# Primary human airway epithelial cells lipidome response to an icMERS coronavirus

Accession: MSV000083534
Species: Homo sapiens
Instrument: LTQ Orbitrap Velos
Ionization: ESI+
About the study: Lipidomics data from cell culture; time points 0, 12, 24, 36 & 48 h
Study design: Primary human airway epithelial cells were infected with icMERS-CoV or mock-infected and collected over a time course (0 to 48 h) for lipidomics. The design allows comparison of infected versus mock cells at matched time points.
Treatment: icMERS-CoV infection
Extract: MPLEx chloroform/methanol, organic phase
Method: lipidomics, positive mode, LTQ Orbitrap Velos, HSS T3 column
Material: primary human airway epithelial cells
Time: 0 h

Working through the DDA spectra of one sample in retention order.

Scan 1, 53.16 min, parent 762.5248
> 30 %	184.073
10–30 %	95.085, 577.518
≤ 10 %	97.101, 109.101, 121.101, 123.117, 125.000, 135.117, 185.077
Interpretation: C40H77NO10P+; most likely C40H76NO10P as [M+H]+. No structure assigned. Confidence 0.97.
Peak assignments: 577.518 C37H69O4+ | 184.073 C5H15NO4P+ | 125.000 C2H6O4P+ | 123.117 C9H15+ | 121.101 C9H13+ | 109.101 C8H13+ | 97.101 C7H13+ | 95.085 C7H11+

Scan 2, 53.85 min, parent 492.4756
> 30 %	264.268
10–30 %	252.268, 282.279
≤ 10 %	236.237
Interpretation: ceramide; Cer 18:1;O2/14:0; C32H63NO3; [M+H-H2O]+.
Peak assignments: 282.279 C18H36NO+ | 264.268 C18H34N+ | 252.268 C17H34N+

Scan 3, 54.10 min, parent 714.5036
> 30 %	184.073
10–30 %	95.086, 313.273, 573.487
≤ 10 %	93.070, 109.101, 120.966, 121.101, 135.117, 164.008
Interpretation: The ion is C39H73NO8P+. Confidence 0.99.
Peak assignments: 573.487 C37H65O4+ | 313.273 C19H37O3+ | 184.073 C5H15NO4P+ | 135.117 C10H15+ | 121.101 C9H13+ | 109.101 C8H13+ | 95.086 C7H11+ | 93.070 C7H9+

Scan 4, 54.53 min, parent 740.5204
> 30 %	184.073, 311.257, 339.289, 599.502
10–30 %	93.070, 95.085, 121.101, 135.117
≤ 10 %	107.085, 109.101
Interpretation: The ion is C41H75NO8P+. Confidence 1.00.
Peak assignments: 599.502 C39H67O4+ | 339.289 C21H39O3+ | 311.257 C19H35O3+ | 184.073 C5H15NO4P+ | 135.117 C10H15+ | 121.101 C9H13+ | 109.101 C8H13+ | 107.085 C8H11+ | 95.085 C7H11+ | 93.070 C7H9+

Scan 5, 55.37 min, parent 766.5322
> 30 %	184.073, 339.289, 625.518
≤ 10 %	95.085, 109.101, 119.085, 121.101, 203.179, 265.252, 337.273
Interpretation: The ion is C43H77NO8P+. Class: Glycerophospholipids. Confidence 1.00.
Peak assignments: 625.518 C41H69O4+ | 339.289 C21H39O3+ | 337.273 C21H37O3+ | 265.252 C18H33O+ | 203.179 C15H23+ | 184.073 C5H15NO4P+ | 121.101 C9H13+ | 119.085 C9H11+ | 109.101 C8H13+ | 95.085 C7H11+

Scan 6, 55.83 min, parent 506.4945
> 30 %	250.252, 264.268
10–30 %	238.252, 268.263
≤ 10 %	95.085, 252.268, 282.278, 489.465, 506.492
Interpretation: C33H64NO2+; most likely C33H65NO3 as [M+H-H2O]+. No structure assigned. Confidence 0.96.
Peak assignments: 506.492 C33H64NO2+ precursor | 489.465 C33H61O2+ loss of NH3 | 282.278 C18H36NO+ | 268.263 C17H34NO+ | 264.268 C18H34N+ | 252.268 C17H34N+ | 250.252 C17H32N+ | 238.252 C16H32N+

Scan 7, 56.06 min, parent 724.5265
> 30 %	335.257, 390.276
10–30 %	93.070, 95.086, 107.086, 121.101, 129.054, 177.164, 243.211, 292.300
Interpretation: The ion is C41H75NO7P+. Class: Glycerophospholipids. Confidence 0.99.
Peak assignments: 390.276 C20H41NO4P+ | 335.257 C21H35O3+ | 292.300 C20H38N+ | 243.211 C18H27+ | 177.164 C13H21+ | 129.054 C6H9O3+ | 121.101 C9H13+ | 107.086 C8H11+ | 95.086 C7H11+ | 93.070 C7H9+

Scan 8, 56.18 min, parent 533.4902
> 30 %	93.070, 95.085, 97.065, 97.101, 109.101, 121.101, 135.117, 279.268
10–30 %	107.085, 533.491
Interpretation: The ion is C35H65O3+. Confidence 0.94.
Peak assignments: 533.491 C35H65O3+ precursor | 279.268 C19H35O+ | 135.117 C10H15+ | 121.101 C9H13+ | 109.101 C8H13+ | 107.085 C8H11+ | 97.101 C7H13+ | 97.065 C6H9O+ | 95.085 C7H11+ | 93.070 C7H9+

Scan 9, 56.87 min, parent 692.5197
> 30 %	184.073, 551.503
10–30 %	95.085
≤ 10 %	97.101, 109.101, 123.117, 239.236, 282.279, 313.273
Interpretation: The ion is C37H75NO8P+. Confidence 1.00.
Peak assignments: 551.503 C35H67O4+ | 313.273 C19H37O3+ | 282.279 C18H36NO+ | 239.236 C16H31O+ | 184.073 C5H15NO4P+ | 123.117 C9H15+ | 109.101 C8H13+ | 95.085 C7H11+

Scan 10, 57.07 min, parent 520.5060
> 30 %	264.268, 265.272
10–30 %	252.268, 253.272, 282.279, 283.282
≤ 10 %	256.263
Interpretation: Level 3: Cer 18:1;O2/16:0 | C34H67NO3 | [M+H-H2O]+.
Peak assignments: 282.279 C18H36NO+ | 264.268 C18H34N+ | 252.268 C17H34N+

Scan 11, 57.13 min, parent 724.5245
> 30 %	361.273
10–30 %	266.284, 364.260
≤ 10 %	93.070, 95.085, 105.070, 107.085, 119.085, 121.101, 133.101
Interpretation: The ion is C41H75NO7P+. Confidence 1.00.
Peak assignments: 364.260 C18H39NO4P+ | 361.273 C23H37O3+ | 266.284 C18H36N+ | 133.101 C10H13+ | 121.101 C9H13+ | 107.085 C8H11+ | 95.085 C7H11+ | 93.070 C7H9+

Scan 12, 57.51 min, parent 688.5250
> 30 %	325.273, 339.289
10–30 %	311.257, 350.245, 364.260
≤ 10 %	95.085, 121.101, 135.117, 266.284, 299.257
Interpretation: C38H75NO7P+; most likely C38H74NO7P as [M+H]+. No structure assigned. Class: Glycerophospholipids. Confidence 1.00.
Peak assignments: 364.260 C18H39NO4P+ | 350.245 C17H37NO4P+ | 339.289 C21H39O3+ | 325.273 C20H37O3+ | 311.257 C19H35O3+ | 299.257 C18H35O3+ | 266.284 C18H36N+ | 135.117 C10H15+ | 121.101 C9H13+ | 95.085 C7H11+

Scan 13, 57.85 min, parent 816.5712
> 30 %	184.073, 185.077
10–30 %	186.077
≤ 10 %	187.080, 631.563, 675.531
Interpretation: Lipid PS 38:2 (C44H82NO10P, [M+H]+); chains and positions are not fixed. Confidence 0.94.
Peak assignments: 675.531 C38H76O7P+ | 631.563 C41H75O4+ | 184.073 C5H15NO4P+

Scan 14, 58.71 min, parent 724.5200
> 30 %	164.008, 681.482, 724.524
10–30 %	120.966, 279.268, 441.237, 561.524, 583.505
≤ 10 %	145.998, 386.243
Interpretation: C39H76NNaO7P+; most likely C39H76NO7P as [M+Na]+. No structure assigned. Confidence 0.97.
Peak assignments: 724.524 C39H76NNaO7P+ precursor | 681.482 C37H71NaO7P+ loss of C2H5N | 583.505 C37H68NaO3+ | 561.524 C37H69O3+ | 441.237 C21H39NaO6P+ | 386.243 C18H38NNaO4P+ | 279.268 C19H35O+ | 164.008 C2H8NNaO4P+ | 145.998 C2H6NNaO3P+

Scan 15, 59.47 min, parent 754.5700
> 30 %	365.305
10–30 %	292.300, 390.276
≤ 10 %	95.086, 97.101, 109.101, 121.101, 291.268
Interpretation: The ion is C43H81NO7P+. Confidence 0.99.
Peak assignments: 390.276 C20H41NO4P+ | 365.305 C23H41O3+ | 292.300 C20H38N+ | 109.101 C8H13+ | 95.086 C7H11+

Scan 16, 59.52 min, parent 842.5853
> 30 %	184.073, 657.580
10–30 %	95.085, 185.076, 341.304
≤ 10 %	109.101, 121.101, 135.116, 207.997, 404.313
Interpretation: Fragments are those of a phosphatidylserine. Mass fits PS 40:3, C46H84NO10P, as [M+H]+.
Peak assignments: 657.580 C43H77O4+ | 341.304 C21H41O3+ | 135.116 C10H15+ | 121.101 C9H13+ | 109.101 C8H13+ | 95.085 C7H11+

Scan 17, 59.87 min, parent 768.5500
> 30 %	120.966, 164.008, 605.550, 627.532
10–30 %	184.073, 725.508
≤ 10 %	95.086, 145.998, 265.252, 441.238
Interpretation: The ion is C41H80NNaO8P+. Confidence 0.97.
Peak assignments: 725.508 C39H75NaO8P+ loss of C2H5N | 627.532 C39H72NaO4+ | 605.550 C39H73O4+ | 441.238 C21H39NaO6P+ | 265.252 C18H33O+ | 164.008 C2H8NNaO4P+ | 145.998 C2H6NNaO3P+ | 95.086 C7H11+

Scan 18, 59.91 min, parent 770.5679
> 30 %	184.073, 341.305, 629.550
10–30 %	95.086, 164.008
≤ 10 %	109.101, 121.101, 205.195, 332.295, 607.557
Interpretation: The ion is C43H81NO8P+. Confidence 1.00.
Peak assignments: 629.550 C41H73O4+ | 341.305 C21H41O3+ | 332.295 C22H38NO+ | 205.195 C15H25+ | 184.073 C5H15NO4P+ | 121.101 C9H13+ | 109.101 C8H13+ | 95.086 C7H11+

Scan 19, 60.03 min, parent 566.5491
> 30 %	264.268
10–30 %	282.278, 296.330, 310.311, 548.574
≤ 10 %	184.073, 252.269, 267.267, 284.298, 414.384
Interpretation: Cer 18:1;O2/18:0, C36H71NO3, [M+H]+; ceramide by its class-specific fragments. Double-bond positions are not determined.
Peak assignments: 296.330 C20H42N+ | 282.278 C18H36NO+ | 267.267 C18H35O+ | 264.268 C18H34N+ | 252.269 C17H34N+

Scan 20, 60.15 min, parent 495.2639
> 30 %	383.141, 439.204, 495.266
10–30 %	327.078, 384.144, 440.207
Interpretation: The ion is C30H40O4P+. Confidence 1.00.
Peak assignments: 495.266 C30H40O4P+ precursor | 439.204 C26H32O4P+ loss of C4H8 | 383.141 C22H24O4P+ | 327.078 C18H16O4P+

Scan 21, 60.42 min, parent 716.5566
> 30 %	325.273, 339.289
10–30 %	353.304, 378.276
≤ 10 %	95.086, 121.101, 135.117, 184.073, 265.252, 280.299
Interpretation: C40H79NO7P+; most likely C40H78NO7P as [M+H]+. No structure assigned. Confidence 0.99.
Peak assignments: 378.276 C19H41NO4P+ | 353.304 C22H41O3+ | 339.289 C21H39O3+ | 325.273 C20H37O3+ | 280.299 C19H38N+ | 265.252 C18H33O+ | 184.073 C5H15NO4P+ | 135.117 C10H15+ | 121.101 C9H13+ | 95.086 C7H11+

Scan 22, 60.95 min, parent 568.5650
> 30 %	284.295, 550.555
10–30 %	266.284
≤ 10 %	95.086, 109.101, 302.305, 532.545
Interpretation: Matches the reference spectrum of Cer 36:0;O2: C36H73NO3, ion [M+H]+. Sum composition; the individual chains are not resolved.
Peak assignments: 550.555 C36H72NO2+ loss of H2O | 532.545 C36H70NO+ loss of 2 H2O | 302.305 C18H40NO2+ | 284.295 C18H38NO+ | 266.284 C18H36N+ | 109.101 C8H13+ | 95.086 C7H11+

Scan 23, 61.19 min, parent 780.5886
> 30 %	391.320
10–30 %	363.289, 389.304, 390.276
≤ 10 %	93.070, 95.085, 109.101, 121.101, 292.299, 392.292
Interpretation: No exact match. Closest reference: PE O-38:4 ([M+H]+ 754.5745), shifted by +26.0157 (+C2H2). Likely C45H82NO7P, observed as [M+H]+. Probably C2H2 more (two carbons and a double bond); the site is not known. Treat the relationship as a lead only.
Peak assignments: 391.320 C25H43O3+ | 390.276 C20H41NO4P+ | 389.304 C25H41O3+ | 363.289 C23H39O3+ | 292.299 C20H38N+ | 121.101 C9H13+ | 109.101 C8H13+ | 95.085 C7H11+ | 93.070 C7H9+

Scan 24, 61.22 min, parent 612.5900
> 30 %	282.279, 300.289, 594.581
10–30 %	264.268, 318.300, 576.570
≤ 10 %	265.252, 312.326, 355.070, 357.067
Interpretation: C38H78NO4+; most likely C38H77NO4 as [M+H]+. No structure assigned. Confidence 1.00.
Peak assignments: 594.581 C38H76NO3+ loss of H2O | 576.570 C38H74NO2+ loss of 2 H2O | 318.300 C18H40NO3+ | 312.326 C20H42NO+ | 300.289 C18H38NO2+ | 282.279 C18H36NO+ | 265.252 C18H33O+ | 264.268 C18H34N+

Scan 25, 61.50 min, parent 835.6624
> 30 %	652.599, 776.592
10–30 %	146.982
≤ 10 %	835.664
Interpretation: Lipid SM 42:2;O2 (C47H93N2O6P, [M+Na]+); chains and positions are not fixed. Confidence 0.95.
Peak assignments: 835.664 C47H93N2NaO6P+ precursor | 776.592 C44H84NNaO6P+ loss of C3H9N | 652.599 C42H79NNaO2+ | 146.982 C2H5NaO4P+

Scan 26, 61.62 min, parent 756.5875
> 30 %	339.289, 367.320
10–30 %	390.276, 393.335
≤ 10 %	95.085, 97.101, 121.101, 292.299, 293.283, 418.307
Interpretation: The ion is C43H83NO7P+. Confidence 1.00.
Peak assignments: 418.307 C22H45NO4P+ | 393.335 C25H45O3+ | 390.276 C20H41NO4P+ | 367.320 C23H43O3+ | 339.289 C21H39O3+ | 292.299 C20H38N+ | 95.085 C7H11+

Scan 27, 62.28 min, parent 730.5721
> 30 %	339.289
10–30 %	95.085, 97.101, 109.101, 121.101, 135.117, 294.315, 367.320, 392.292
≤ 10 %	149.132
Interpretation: The ion is C41H81NO7P+. Confidence 0.99.
Peak assignments: 392.292 C20H43NO4P+ | 367.320 C23H43O3+ | 339.289 C21H39O3+ | 294.315 C20H40N+ | 149.132 C11H17+ | 135.117 C10H15+ | 121.101 C9H13+ | 109.101 C8H13+ | 97.101 C7H13+ | 95.085 C7H11+

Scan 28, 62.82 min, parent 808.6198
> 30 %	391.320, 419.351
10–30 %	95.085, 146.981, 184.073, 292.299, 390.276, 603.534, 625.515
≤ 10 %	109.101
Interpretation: The ion is C47H87NO7P+. Class: Glycerophospholipids. Confidence 0.96.
Peak assignments: 625.515 C34H74O7P+ | 603.534 C39H71O4+ | 419.351 C27H47O3+ | 391.320 C25H43O3+ | 390.276 C20H41NO4P+ | 292.299 C20H38N+ | 184.073 C5H15NO4P+ | 109.101 C8H13+ | 95.085 C7H11+

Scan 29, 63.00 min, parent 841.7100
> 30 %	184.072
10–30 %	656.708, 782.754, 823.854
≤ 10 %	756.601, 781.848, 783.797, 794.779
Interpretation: SM 44:2;O2, C49H97N2O6P, [M+H]+; sphingomyelin by its class-specific fragments. Sum composition; the individual chains are not resolved.
Peak assignments: 656.708 C46H90N+ | 184.072 C5H15NO4P+

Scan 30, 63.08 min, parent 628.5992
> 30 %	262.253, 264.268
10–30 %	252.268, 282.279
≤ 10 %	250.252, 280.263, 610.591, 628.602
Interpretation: Level 3: Cer 42:3;O2 | C42H79NO3 | [M+H-H2O]+. Sum composition; the individual chains are not resolved.
Peak assignments: 628.602 C42H78NO2+ precursor | 282.279 C18H36NO+ | 280.263 C18H34NO+ | 264.268 C18H34N+ | 262.253 C18H32N+ | 252.268 C17H34N+ | 250.252 C17H32N+

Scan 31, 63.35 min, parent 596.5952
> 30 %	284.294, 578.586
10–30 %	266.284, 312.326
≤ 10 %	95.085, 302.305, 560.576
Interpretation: C38H77NO3, seen as [M+H]+: Cer 38:0;O2.
Peak assignments: 578.586 C38H76NO2+ loss of H2O | 560.576 C38H74NO+ loss of 2 H2O | 312.326 C20H42NO+ | 302.305 C18H40NO2+ | 284.294 C18H38NO+ | 266.284 C18H36N+ | 95.085 C7H11+

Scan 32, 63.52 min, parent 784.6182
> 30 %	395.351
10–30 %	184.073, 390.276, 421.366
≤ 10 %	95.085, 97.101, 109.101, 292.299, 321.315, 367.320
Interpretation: C45H87NO7P+; most likely C45H86NO7P as [M+H]+. No structure assigned. Confidence 0.95.
Peak assignments: 421.366 C27H49O3+ | 395.351 C25H47O3+ | 390.276 C20H41NO4P+ | 367.320 C23H43O3+ | 321.315 C22H41O+ | 292.299 C20H38N+ | 184.073 C5H15NO4P+ | 95.085 C7H11+

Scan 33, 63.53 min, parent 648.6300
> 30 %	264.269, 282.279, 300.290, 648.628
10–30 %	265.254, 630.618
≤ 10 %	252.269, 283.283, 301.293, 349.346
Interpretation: Fragments are those of a ceramide. Mass fits Cer 18:1;O2/24:1, C42H81NO3, as [M+H]+.
Peak assignments: 648.628 C42H82NO3+ precursor | 630.618 C42H80NO2+ loss of H2O | 349.346 C24H45O+ | 300.290 C18H38NO2+ | 282.279 C18H36NO+ | 264.269 C18H34N+ | 252.269 C17H34N+

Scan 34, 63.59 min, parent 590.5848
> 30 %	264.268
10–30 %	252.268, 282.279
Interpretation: Fragments are those of a ceramide. Mass fits Cer 18:1;O2/21:0, C39H77NO3, as [M+H-H2O]+.
Peak assignments: 282.279 C18H36NO+ | 264.268 C18H34N+ | 252.268 C17H34N+

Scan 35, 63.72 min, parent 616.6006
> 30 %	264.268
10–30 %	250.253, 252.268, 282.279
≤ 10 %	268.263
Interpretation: Level 3: Cer 18:1;O2/23:1 | C41H79NO3 | [M+H-H2O]+.
Peak assignments: 282.279 C18H36NO+ | 264.268 C18H34N+ | 252.268 C17H34N+ | 250.253 C17H32N+

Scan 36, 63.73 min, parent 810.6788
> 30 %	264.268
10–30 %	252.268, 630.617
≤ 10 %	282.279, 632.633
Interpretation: Level 3: HexCer 18:1;O2/24:1 | C48H91NO8 | [M+H]+.
Peak assignments: 632.633 C42H82NO2+ | 630.617 C42H80NO2+ | 282.279 C18H36NO+ | 264.268 C18H34N+ | 252.268 C17H34N+

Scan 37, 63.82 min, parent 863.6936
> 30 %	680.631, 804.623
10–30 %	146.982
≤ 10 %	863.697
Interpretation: C49H97N2NaO6P+; most likely C49H97N2O6P as [M+Na]+. No structure assigned. Confidence 0.98.
Peak assignments: 863.697 C49H97N2NaO6P+ precursor | 804.623 C46H88NNaO6P+ loss of C3H9N | 146.982 C2H5NaO4P+

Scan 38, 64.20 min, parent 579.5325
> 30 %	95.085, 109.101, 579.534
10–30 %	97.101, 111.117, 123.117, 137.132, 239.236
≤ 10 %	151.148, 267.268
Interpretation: The ion is C37H71O4+. Confidence 1.00.
Peak assignments: 579.534 C37H71O4+ precursor | 267.268 C18H35O+ | 239.236 C16H31O+ | 151.148 C11H19+ | 137.132 C10H17+ | 123.117 C9H15+ | 111.117 C8H15+ | 109.101 C8H13+ | 97.101 C7H13+ | 95.085 C7H11+
